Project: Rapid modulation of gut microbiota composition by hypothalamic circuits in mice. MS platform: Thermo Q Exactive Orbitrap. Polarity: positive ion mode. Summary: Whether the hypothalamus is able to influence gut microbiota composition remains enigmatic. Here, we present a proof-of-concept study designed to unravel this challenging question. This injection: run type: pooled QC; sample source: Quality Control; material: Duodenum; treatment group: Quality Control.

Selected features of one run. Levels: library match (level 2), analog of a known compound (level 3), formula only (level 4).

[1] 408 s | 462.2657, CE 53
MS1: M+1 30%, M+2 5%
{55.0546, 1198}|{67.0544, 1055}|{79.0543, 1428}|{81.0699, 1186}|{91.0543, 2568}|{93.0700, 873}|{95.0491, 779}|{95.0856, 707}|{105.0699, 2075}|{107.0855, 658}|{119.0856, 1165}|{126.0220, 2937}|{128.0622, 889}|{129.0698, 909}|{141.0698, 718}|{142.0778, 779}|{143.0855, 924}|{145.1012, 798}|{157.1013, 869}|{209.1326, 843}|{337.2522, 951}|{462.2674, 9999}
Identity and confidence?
Level 3: related to the [M+H-H2O]+ ion of (((7b)-7-hydroxy-24-oxocholan-24-yl)amino)ethanesulfonic acid, CC(CCC(=O)NCCS(=O)(=O)O)C1CCC2C3C(O)CC4CCCCC4(C)C3CCC12C, with -H4 (-4.0313 Da). That gives C26H40NO4S+. The scaffold is a hypothesis.
Assigned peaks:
  55.0546 C4H7+
  67.0544 C5H7+
  79.0543 C6H7+
  81.0699 C6H9+
  91.0543 C7H7+
  93.0700 C7H9+
  95.0856 C7H11+
  105.0699 C8H9+
  107.0855 C8H11+
  119.0856 C9H11+
  126.0220 C2H8NO3S+
  129.0698 C10H9+
  141.0698 C11H9+
  143.0855 C11H11+
  145.1012 C11H13+
  157.1013 C12H13+
  209.1326 C16H17+
  337.2522 C24H33O+
  462.2674 C26H40NO4S+ (precursor)

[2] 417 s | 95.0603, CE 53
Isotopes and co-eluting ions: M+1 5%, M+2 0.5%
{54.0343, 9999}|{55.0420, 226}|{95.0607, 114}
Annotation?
Ion formula C5H7N2+; adduct and structure open. Possibly formed in the source. Estimated probability 1.00.
Assigned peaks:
  54.0343 C3H4N+
  95.0607 C5H7N2+ (precursor)

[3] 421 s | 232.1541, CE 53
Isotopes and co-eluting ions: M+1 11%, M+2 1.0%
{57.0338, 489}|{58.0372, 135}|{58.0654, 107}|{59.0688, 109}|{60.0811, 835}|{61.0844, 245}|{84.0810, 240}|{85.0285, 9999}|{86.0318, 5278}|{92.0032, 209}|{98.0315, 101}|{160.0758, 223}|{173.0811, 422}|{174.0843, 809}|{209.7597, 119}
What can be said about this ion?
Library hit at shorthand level: CAR 4:0 | C11H21NO4 | [M+H]+. Belongs to acylcarnitine.
Assigned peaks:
  57.0338 C3H5O+
  60.0811 C3H10N+
  84.0810 C5H10N+
  85.0285 C4H5O2+

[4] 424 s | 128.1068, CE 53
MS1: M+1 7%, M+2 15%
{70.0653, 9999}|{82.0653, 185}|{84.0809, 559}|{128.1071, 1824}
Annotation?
Ion formula C7H14NO+; adduct and structure open. Estimated probability 0.99.
Assigned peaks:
  70.0653 C4H8N+
  84.0809 C5H10N+
  128.1071 C7H14NO+ (precursor)

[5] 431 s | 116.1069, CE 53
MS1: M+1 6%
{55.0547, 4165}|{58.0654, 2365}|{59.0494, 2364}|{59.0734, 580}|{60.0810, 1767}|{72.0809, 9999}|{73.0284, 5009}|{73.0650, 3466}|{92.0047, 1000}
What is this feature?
Ion formula C6H14NO+; adduct and structure open. Estimated probability 0.98.
Assigned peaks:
  55.0547 C4H7+
  58.0654 C3H8N+
  59.0494 C3H7O+
  60.0810 C3H10N+
  72.0809 C4H10N+
  73.0650 C4H9O+

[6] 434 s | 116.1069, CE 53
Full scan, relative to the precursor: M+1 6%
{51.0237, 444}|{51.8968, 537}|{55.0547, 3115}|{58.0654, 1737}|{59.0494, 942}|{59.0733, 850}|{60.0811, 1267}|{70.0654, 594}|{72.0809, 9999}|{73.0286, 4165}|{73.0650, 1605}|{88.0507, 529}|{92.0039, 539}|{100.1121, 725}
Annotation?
Ion formula C6H14NO+; adduct and structure open. Estimated probability 0.99.
Assigned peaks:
  51.0237 C4H3+
  55.0547 C4H7+
  58.0654 C3H8N+
  59.0494 C3H7O+
  60.0811 C3H10N+
  70.0654 C4H8N+
  72.0809 C4H10N+
  73.0650 C4H9O+

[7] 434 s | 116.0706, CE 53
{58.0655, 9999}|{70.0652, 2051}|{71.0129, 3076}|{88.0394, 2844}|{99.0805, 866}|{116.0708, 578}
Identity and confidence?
C5H10NO2+; most likely C5H9NO2 as [M+H]+. No structure assigned. Estimated probability 0.97.
Assigned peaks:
  58.0655 C3H8N+
  70.0652 C4H8N+
  71.0129 C3H3O2+
  88.0394 C3H6NO2+
  116.0708 C5H10NO2+ (precursor)

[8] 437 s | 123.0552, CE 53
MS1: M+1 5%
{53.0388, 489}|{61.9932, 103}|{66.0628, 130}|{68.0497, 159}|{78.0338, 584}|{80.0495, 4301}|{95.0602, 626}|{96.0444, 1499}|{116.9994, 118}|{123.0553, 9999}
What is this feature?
Level 2: Nicotinamide | C6H6N2O | [M+H]+ | c1ccc(C(N)=O)cn1. (Pyridines and derivatives).
Assigned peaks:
  53.0388 C4H5+
  68.0497 C4H6N+
  78.0338 C5H4N+
  80.0495 C5H6N+
  96.0444 C5H6NO+
  123.0553 C6H7N2O+ (precursor)

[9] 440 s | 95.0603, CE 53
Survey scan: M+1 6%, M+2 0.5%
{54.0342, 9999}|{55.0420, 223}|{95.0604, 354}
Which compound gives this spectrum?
Ion formula C5H7N2+; adduct and structure open. Estimated probability 1.00.
Assigned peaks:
  54.0342 C3H4N+
  95.0604 C5H7N2+ (precursor)

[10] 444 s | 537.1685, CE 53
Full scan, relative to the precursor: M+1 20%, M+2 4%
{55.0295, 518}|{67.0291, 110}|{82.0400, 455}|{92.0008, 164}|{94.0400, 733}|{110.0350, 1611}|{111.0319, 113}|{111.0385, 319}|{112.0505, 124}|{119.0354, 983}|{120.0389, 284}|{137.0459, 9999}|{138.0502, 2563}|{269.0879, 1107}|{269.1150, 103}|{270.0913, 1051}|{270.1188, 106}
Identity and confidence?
Ion formula C20H25N8O10+; adduct and structure open. Likely class: Purine nucleosides. Estimated probability 1.00.
Assigned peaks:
  55.0295 C2H3N2+
  82.0400 C3H4N3+
  94.0400 C4H4N3+
  110.0350 C4H4N3O+
  119.0354 C5H3N4+
  137.0459 C5H5N4O+
Candidates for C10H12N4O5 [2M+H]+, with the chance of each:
  Inosine, O=c1nc[nH]c2c1ncn2C1OC(CO)C(O)C1O (0.30)
  none of these (0.70)

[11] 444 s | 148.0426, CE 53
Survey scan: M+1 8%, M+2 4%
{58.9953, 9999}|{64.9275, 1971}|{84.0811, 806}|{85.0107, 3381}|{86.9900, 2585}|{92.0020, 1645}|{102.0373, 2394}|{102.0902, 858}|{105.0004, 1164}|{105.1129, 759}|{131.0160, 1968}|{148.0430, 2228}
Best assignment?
Ion formula C5H10NO2S+; adduct and structure open. Likely class: Carboxylic acids and derivatives. Estimated probability 1.00.
Assigned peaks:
  58.9953 C2H3S+
  84.0811 C5H10N+
  85.0107 C4H5S+
  86.9900 C3H3OS+
  102.0373 C4H8NS+
  105.0004 C3H5O2S+
  131.0160 C5H7O2S+
  148.0430 C5H10NO2S+ (precursor)

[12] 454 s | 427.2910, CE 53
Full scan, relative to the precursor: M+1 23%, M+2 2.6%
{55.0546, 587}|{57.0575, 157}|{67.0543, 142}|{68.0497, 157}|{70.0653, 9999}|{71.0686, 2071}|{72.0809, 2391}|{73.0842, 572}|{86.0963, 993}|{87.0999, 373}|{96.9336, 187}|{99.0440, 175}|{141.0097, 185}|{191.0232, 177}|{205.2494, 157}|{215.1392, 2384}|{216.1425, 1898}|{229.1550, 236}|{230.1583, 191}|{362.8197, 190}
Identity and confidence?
C21H39N4O5+; most likely C21H38N4O5 as [M+H]+. No structure assigned. Likely class: Polypeptides. Estimated probability 0.98.
Assigned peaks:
  55.0546 C4H7+
  70.0653 C4H8N+
  72.0809 C4H10N+
  86.0963 C5H12N+
  215.1392 C10H19N2O3+
Candidates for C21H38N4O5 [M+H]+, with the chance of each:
  CC(C)CC(NC(=O)C(N)C(C)C)C(=O)N1CCCC1C(=O)NC(C(=O)O)C(C)C (0.07)
  CCC(C)C(NC(=O)C(N)C(C)C)C(=O)N1CCCC1C(=O)NC(C(=O)O)C(C)C (in silico) (0.06)
  CC(C)CC(N)C(=O)NC(C(=O)N1CCCC1C(=O)NC(C(=O)O)C(C)C)C(C)C (in silico) (0.04)
  CCC(C)C(N)C(=O)NC(C(=O)N1CCCC1C(=O)NC(C(=O)O)C(C)C)C(C)C (in silico) (0.03)
  none of these (0.80)

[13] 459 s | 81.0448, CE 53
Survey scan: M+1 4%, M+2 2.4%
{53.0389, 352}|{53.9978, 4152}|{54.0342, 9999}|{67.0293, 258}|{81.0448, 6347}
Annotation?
C4H5N2+; most likely C4H4N2 as [M+H]+. No structure assigned. Estimated probability 0.90.
Assigned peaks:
  54.0342 C3H4N+
  81.0448 C4H5N2+ (precursor)
Candidates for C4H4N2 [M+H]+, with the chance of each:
  Pyrimidine, c1cncnc1 (0.30)
  Pyrazine, c1cnccn1 (0.17)
  Succinonitrile, N#CCCC#N (0.09)
  Pyridazine, c1ccnnc1 (0.08)
  cyclobut-3-ene-1,2-diimine, N=c1ccc1=N (0.06)
  none of these (0.30)

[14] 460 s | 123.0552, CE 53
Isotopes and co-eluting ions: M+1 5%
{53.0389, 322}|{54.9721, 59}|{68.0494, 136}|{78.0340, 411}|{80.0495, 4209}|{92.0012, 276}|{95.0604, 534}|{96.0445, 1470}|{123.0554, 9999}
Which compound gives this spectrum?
Nicotinamide, C6H6N2O, [M+H]+, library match (level 2). SMILES n1cccc(C(N)=O)c1. Compound class: Organoheterocyclic compounds / Pyridines and derivatives.
Assigned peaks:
  53.0389 C4H5+
  68.0494 C4H6N+
  78.0340 C5H4N+
  80.0495 C5H6N+
  96.0445 C5H6NO+
  123.0554 C6H7N2O+ (precursor)

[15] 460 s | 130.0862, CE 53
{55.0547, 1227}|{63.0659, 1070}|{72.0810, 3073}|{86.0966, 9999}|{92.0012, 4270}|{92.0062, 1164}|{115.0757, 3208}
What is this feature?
Ion formula C6H12NO2+; adduct and structure open. Estimated probability 1.00.
Assigned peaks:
  55.0547 C4H7+
  72.0810 C4H10N+
  86.0966 C5H12N+

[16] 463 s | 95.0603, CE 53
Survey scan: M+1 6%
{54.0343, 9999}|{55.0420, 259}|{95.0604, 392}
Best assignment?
Ion formula C5H7N2+; adduct and structure open. Estimated probability 1.00.
Assigned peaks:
  54.0343 C3H4N+
  95.0604 C5H7N2+ (precursor)

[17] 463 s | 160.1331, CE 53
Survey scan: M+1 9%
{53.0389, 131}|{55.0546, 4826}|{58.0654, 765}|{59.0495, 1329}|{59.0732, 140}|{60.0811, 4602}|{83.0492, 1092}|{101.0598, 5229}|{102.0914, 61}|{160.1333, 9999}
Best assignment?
Ion formula C8H18NO2+; adduct and structure open. Estimated probability 1.00.
Assigned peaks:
  55.0546 C4H7+
  58.0654 C3H8N+
  59.0495 C3H7O+
  60.0811 C3H10N+
  83.0492 C5H7O+
  101.0598 C5H9O2+
  160.1333 C8H18NO2+ (precursor)

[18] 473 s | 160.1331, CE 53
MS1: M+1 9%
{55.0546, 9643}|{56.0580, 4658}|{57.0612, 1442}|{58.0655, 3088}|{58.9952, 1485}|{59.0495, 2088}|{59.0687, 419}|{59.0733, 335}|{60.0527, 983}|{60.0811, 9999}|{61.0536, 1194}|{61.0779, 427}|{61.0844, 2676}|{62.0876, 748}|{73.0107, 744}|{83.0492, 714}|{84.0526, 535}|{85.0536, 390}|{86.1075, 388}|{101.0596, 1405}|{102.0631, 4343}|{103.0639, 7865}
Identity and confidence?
Ion formula C8H18NO2+; adduct and structure open. Estimated probability 1.00.
Assigned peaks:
  55.0546 C4H7+
  58.0655 C3H8N+
  59.0495 C3H7O+
  60.0811 C3H10N+
  83.0492 C5H7O+
  101.0596 C5H9O2+

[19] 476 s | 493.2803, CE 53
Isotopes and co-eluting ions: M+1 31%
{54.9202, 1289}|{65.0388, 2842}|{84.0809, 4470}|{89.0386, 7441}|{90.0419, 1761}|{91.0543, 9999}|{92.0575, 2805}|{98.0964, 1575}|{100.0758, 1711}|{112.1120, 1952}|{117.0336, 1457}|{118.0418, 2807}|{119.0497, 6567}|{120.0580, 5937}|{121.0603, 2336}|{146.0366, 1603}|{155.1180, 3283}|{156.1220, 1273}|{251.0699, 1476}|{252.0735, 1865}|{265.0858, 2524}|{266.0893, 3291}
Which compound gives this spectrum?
Ion formula C28H37N4O4+; adduct and structure open. Estimated probability 0.96.
Assigned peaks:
  65.0388 C5H5+
  84.0809 C5H10N+
  89.0386 C7H5+
  91.0543 C7H7+
  98.0964 C6H12N+
  100.0758 C5H10NO+
  112.1120 C7H14N+
  117.0336 C8H5O+
  118.0418 C8H6O+•
  119.0497 C8H7O+
  120.0580 C8H8O+•
  146.0366 C9H6O2+•
  155.1180 C8H15N2O+
  251.0699 C16H11O3+
  265.0858 C17H13O3+

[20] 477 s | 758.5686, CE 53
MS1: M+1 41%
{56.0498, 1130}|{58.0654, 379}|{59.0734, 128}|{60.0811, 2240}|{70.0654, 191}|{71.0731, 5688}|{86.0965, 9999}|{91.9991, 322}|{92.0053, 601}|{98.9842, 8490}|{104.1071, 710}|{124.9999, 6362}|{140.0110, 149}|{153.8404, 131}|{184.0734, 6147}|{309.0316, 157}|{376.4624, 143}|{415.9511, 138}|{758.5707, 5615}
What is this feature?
[M+H]+ of PC 34:2, C42H80NO8P (rule-based lipid annotation).
Assigned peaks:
  56.0498 C3H6N+
  60.0811 C3H10N+
  86.0965 C5H12N+
  98.9842 H4O4P+
  104.1071 C5H14NO+
  124.9999 C2H6O4P+
  184.0734 C5H15NO4P+
  758.5707 C42H81NO8P+ (precursor)
